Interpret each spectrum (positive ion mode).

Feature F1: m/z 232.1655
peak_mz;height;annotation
232.1656;100;C10H22N3O3+ (precursor)
116.0705;26;C5H10NO2+
200.1390;19;C9H18N3O2+
155.1177;11;C8H15N2O+
172.1443;6;C8H18N3O+
98.9753;5;
215.1389;4;C10H19N2O3+
100.0758;3;C5H10NO+
190.9157;2;
173.0804;1;
174.1272;1;
189.0318;1;
187.1438;1;
Assignment: C10H22N3O3+; most likely C10H21N3O3 as [M+H]+. No structure assigned. Likely class: Carboxylic acids and derivatives. Retention 3.5 min.

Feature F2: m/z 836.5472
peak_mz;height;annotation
651.5336;100;
207.9977;23;
341.3046;20;C21H41O3+
95.0856;13;C7H11+
109.1012;10;C8H13+
91.0543;10;C7H7+
119.0853;10;C9H11+
93.0700;9;C7H9+
131.0853;9;C10H11+
105.0698;9;C8H9+
117.0699;8;C9H9+
145.1009;7;C11H13+
354.2998;7;C21H40NO3+
159.1167;7;C12H15+
123.1167;6;C9H15+
133.1010;6;C10H13+
385.2728;5;
97.1013;5;C7H13+
107.0855;5;C8H11+
267.2677;5;C18H35O+
121.1010;4;C9H13+
161.1328;4;C12H17+
155.0104;4;C3H8O5P+
184.0732;4;C5H15NO4P+
143.0852;4;C11H11+
173.1316;4;C13H17+
120.9659;4;
111.1168;3;
Assignment: PS 18:0_22:6, C46H78NO10P, [M+H]+ (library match). Belongs to phosphatidylserine. Retention 14.3 min.

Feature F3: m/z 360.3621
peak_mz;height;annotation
360.3626;100;C25H46N+ (precursor)
119.0856;80;C9H11+
240.2687;24;C16H34N+
242.2843;4;C16H36N+
Assignment: The ion is C25H46N+. Likely class: Benzene and substituted derivatives. Retention 20.4 min.

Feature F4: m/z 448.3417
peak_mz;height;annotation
448.3414;100;C27H46NO4+ (precursor)
95.0856;54;C7H11+
121.1011;43;C9H13+
144.1018;37;C7H14NO2+
157.0494;36;C7H9O4+
93.0699;30;C7H9+
147.1167;28;C11H15+
107.0855;28;C8H11+
109.1013;23;C8H13+
119.0853;21;C9H11+
133.1010;21;C10H13+
135.1167;16;C10H15+
122.1044;16;
96.0889;15;
123.1165;14;C9H15+
261.0161;12;
91.0544;12;C7H7+
148.1202;12;
161.1323;12;C12H17+
177.1636;11;C13H21+
108.0888;11;
259.0125;10;
94.0734;10;
110.1043;10;
105.0696;9;C8H9+
134.1048;9;
136.1199;8;
185.1324;8;C14H17+
Assignment: The ion is C27H46NO4+. Retention 15.5 min.

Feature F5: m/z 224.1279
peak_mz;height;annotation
224.1280;100;C12H18NO3+ (precursor)
165.0546;20;C9H9O3+
196.9657;10;
164.0706;9;C9H10NO2+
121.0649;5;C8H9O+
93.0700;4;C7H9+
160.0605;4;
180.9840;3;
206.1165;3;
114.0547;2;C5H8NO2+
150.0552;2;C8H8NO2+
178.0866;2;C10H12NO2+
206.0810;1;
182.0811;1;C9H12NO3+
196.0969;1;C10H14NO3+
192.0645;1;
183.9145;1;
182.1166;1;
94.0658;1;
Assignment: The ion is C12H18NO3+. Retention 2.8 min.

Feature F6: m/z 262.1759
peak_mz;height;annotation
262.1766;100;C11H24N3O4+ (precursor)
116.0709;35;C5H10NO2+
230.1502;33;C10H20N3O3+
198.1238;16;C9H16N3O2+
130.0865;8;C6H12NO2+
245.1500;4;C11H21N2O4+
133.0973;2;C5H13N2O2+
187.1443;1;
Assignment: C11H24N3O4+; most likely C11H23N3O4 as [M+H]+. No structure assigned. Likely class: Carboxylic acids and derivatives. Retention 3.3 min.
Structure candidates for C11H23N3O4 [M+H]+, most likely first: COC(=O)NCCCCNCCCNC(=O)OC (in silico), p=0.22; other, p=0.78

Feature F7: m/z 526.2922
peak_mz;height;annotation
181.0258;100;C5H10O5P+
385.2736;97;C25H37O3+
124.9998;53;C2H6O4P+
163.0153;26;C5H8O4P+
119.0855;20;C9H11+
105.0699;18;C8H9+
354.2785;17;
131.0855;17;C10H11+
184.0731;17;C5H15NO4P+
467.2549;16;C25H40O6P+
93.0700;15;C7H9+
133.1012;15;C10H13+
91.0543;15;C7H7+
107.0857;12;C8H11+
95.0857;12;C7H11+
117.0699;11;C9H9+
145.1012;11;C11H13+
121.1011;10;C9H13+
159.1167;9;C12H15+
235.0363;9;C8H12O6P+
157.1011;8;C12H13+
147.1168;8;C11H15+
171.1166;8;C13H15+
98.9843;8;H4O4P+
143.0855;7;C11H11+
203.1790;7;C15H23+
161.1324;7;C12H17+
133.0856;6;
Assignment: The ion is C27H45NO7P+. Likely class: Glycerophospholipids. Retention 15.3 min.

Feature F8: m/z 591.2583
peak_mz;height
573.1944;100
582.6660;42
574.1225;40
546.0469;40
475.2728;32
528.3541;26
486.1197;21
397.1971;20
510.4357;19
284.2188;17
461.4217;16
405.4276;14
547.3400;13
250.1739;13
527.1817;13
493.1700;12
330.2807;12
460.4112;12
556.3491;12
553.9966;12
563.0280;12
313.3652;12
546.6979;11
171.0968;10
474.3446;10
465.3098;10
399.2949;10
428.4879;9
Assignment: No annotation. Retention 9.9 min.

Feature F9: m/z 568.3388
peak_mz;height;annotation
184.0732;100;C5H15NO4P+
104.1071;54;C5H14NO+
568.3392;10;C30H51NO7P+ (precursor)
550.3286;8;C30H49NO6P+
Assignment: LPC 22:6, C30H50NO7P, [M+H]+; lysophosphatidylcholine by its class-specific fragments. Retention 14.7 min.

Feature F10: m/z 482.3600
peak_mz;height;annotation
104.1070;100;C5H14NO+
482.3589;42;C24H53NO6P+ (precursor)
184.0731;21;C5H15NO4P+
124.9998;4;C2H6O4P+
Assignment: [M+H]+ of LPC O-16:0, C24H52NO6P; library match, given at the level the spectrum supports. Ambiguous: PC O-16:0 fits too. Belongs to ether lysophosphatidylcholine. Retention 20.1 min.

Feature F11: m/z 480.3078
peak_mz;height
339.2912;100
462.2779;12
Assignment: lysophosphatidylethanolamine; LPE 18:1; C23H46NO7P; [M+H]+. Retention 18.2 min.

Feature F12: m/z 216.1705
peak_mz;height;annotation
216.1707;100;C10H22N3O2+ (precursor)
185.1284;93;C9H17N2O2+
110.0966;69;C7H12N+
116.0707;44;C5H10NO2+
147.1129;34;C6H15N2O2+
141.1387;30;C8H17N2+
128.0707;22;C6H10NO2+
199.1441;9;C10H19N2O2+
187.1441;8;C9H19N2O2+
130.0863;7;C6H12NO2+
145.0972;4;C6H13N2O2+
173.1285;3;
Assignment: C10H22N3O2+; most likely C10H21N3O2 as [M+H]+. No structure assigned. Likely class: Carboxylic acids and derivatives. Retention 3.7 min.

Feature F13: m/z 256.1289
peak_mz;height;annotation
256.1292;100;C11H18N3O4+ (precursor)
98.0601;76;C5H8NO+
224.1027;26;C10H14N3O3+
110.0964;4;C7H12N+
116.0706;3;C5H10NO2+
212.1387;3;
213.1221;2;
Assignment: Best formula C11H17N3O4 as [M+H]+; not identified further. Retention 4.2 min.

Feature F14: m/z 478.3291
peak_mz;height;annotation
478.3291;100;C24H49NO6P+ (precursor)
419.2563;18;C21H40O6P+
163.0155;5;C5H8O4P+
124.9999;3;C2H6O4P+
420.2597;2;
181.0261;2;C5H10O5P+
184.0733;1;C5H15NO4P+
283.2636;1;C18H35O2+
239.2372;1;C16H31O+
Assignment: The ion is C24H49NO6P+. Likely class: Glycerophospholipids. Retention 17.7 min.

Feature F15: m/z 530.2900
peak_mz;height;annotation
389.2679;100;C24H37O4+
103.0391;90;C4H7O3+
359.2064;31;
203.1793;27;C15H23+
133.0860;26;C6H13O3+
157.0495;18;C7H9O4+
269.2260;18;C20H29+
291.2323;17;C19H31O2+
485.3467;16;
119.0855;14;C9H11+
165.0909;13;C10H13O2+
330.2793;11;C22H36NO+
209.1168;9;C12H17O3+
133.1013;9;C10H13+
177.1124;8;C8H17O4+
91.0543;8;C7H7+
131.0853;7;C10H11+
121.1013;7;C9H13+
95.0857;7;C7H11+
225.1122;7;C12H17O4+
147.1168;7;C11H15+
171.1167;7;C13H15+
105.0700;6;C8H9+
121.0650;6;C8H9O+
247.2050;5;C17H27O+
185.1324;5;C14H17+
107.0858;5;C8H11+
157.1012;5;C12H13+
Assignment: C26H45NO8P+; most likely C26H44NO8P as [M+H]+. No structure assigned. Likely class: Glycerophospholipids. Retention 15.6 min.
Structure candidates for C26H44NO8P [M+H]+, most likely first: CCCCCC=CCC=CCC=CCC=CCCCC(=O)OCC(COP(=O)(O)OCCN)OC=O (in silico), p=0.07; CCCCCC=CCC=CCC=CCC=CCCCC(=O)OC(COC=O)COP(=O)(O)OCCN (in silico), p=0.06; other, p=0.87

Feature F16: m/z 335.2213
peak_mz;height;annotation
317.2104;100;C20H29O3+
299.2003;45;C20H27O2+
335.2206;44;C20H31O4+ (precursor)
111.0441;15;
281.1904;15;C20H25O+
185.0952;12;
271.2066;10;C19H27O+
201.1273;10;C14H17O+
289.2163;10;C19H29O2+
191.1416;9;
233.1533;8;C15H21O2+
127.0387;7;
189.1629;7;
181.0855;7;
203.1082;7;
207.1737;7;
101.0597;6;
93.0697;6;
253.1952;5;
263.1806;4;C20H23+
99.0450;4;
133.1007;4;
119.0850;4;
175.1113;4;C12H15O+
275.2006;4;
157.1006;4;
175.1482;4;
257.1886;4;
Assignment: [M+H]+ of C20H30O4. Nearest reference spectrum bicyclo-PGE2, CCCCC1C(=O)CCC2C(CC=CCCCC(=O)O)C(=O)CC12; the fit is partial, so an isomer is as likely. Compound class: Lipids and lipid-like molecules / Fatty Acyls. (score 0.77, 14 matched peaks). Retention 4.0 min.

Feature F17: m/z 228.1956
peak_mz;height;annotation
175.1481;100;C13H19+
210.1850;68;C13H24NO+
228.1944;63;C13H26NO2+ (precursor)
95.0857;58;C7H11+
193.1587;57;C13H21O+
109.1014;56;C8H13+
211.1691;23;C13H23O2+
97.1014;20;C7H13+
133.1014;19;C10H13+
119.0855;18;C9H11+
151.1483;13;C11H19+
137.0960;13;
147.1170;10;C11H15+
111.0804;9;C7H11O+
121.1012;9;C9H13+
159.0066;8;
149.1320;8;C11H17+
123.1173;7;C9H15+
135.1169;7;C10H15+
93.0699;7;C7H9+
111.1167;7;C8H15+
151.1123;6;C10H15O+
107.0858;6;C8H11+
141.0912;5;C8H13O2+
123.0804;5;C8H11O+
97.0652;4;
125.0966;3;
115.0749;3;
Assignment: The ion is C13H26NO2+. Likely class: Fatty Acyls. Retention 6.5 min.

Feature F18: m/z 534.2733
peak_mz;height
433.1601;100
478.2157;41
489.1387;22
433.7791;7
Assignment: Unassigned. Retention 19.1 min.

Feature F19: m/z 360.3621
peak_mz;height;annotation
360.3626;100;C25H46N+ (precursor)
119.0856;94;C9H11+
240.2687;37;C16H34N+
Assignment: The ion is C25H46N+. Likely class: Benzene and substituted derivatives. Retention 19.2 min.

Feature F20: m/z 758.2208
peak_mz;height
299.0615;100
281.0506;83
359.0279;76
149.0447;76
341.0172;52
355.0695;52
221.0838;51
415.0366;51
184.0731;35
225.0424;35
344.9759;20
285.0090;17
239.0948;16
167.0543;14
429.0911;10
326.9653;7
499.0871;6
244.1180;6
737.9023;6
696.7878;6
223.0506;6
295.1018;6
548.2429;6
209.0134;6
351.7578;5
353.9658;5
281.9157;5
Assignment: No annotation. Retention 5.7 min.

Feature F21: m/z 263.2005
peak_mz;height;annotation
263.2006;100;C17H27O2+ (precursor)
203.1794;32;C15H23+
121.1013;31;C9H13+
135.1169;29;C10H15+
147.1169;29;C11H15+
133.1013;28;C10H13+
161.1325;27;C12H17+
149.1326;26;C11H17+
93.0700;26;C7H9+
119.0856;22;C9H11+
245.1900;22;C17H25O+
107.0857;20;C8H11+
207.1378;17;C13H19O2+
163.1481;17;C12H19+
193.1223;15;C12H17O2+
227.1795;15;C17H23+
105.0700;14;C8H9+
95.0857;14;C7H11+
175.1117;14;C12H15O+
109.1013;13;C8H13+
161.0962;12;C11H13O+
171.1169;12;
221.1535;12;C14H21O2+
189.1273;11;C13H17O+
131.0855;9;C10H11+
179.1066;9;C11H15O2+
217.1584;9;C15H21O+
147.0804;9;C10H11O+
Assignment: The ion is C17H27O2+. Retention 7.7 min.

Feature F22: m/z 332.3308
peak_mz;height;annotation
332.3312;100;C23H42N+ (precursor)
240.2687;18;C16H34N+
91.0544;10;C7H7+
119.0856;1;C9H11+
Assignment: Benzyl-dimethyl-tetradecylammonium, CCCCCCCCCCCCCC[N+](C)(C)Cc1ccccc1 or a close isomer (C23H42N, [M]+). Likely class: Benzene and substituted derivatives. Retention 17.7 min.
Structure candidates for C23H42N [M]+, most likely first: Benzyl-dimethyl-tetradecylammonium, CCCCCCCCCCCCCC[N+](C)(C)Cc1ccccc1, p=0.49; other, p=0.51

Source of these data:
Sample origin: Mus musculus
Mass spectrometer: LTQ Orbitrap Velos
Preparation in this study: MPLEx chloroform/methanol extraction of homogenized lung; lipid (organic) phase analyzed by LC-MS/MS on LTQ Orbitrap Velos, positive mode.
Time: 1 days
Material: lung
Method: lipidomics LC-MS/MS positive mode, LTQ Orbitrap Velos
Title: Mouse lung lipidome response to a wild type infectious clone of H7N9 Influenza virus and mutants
Keywords: omics, lipidomics, H7N9
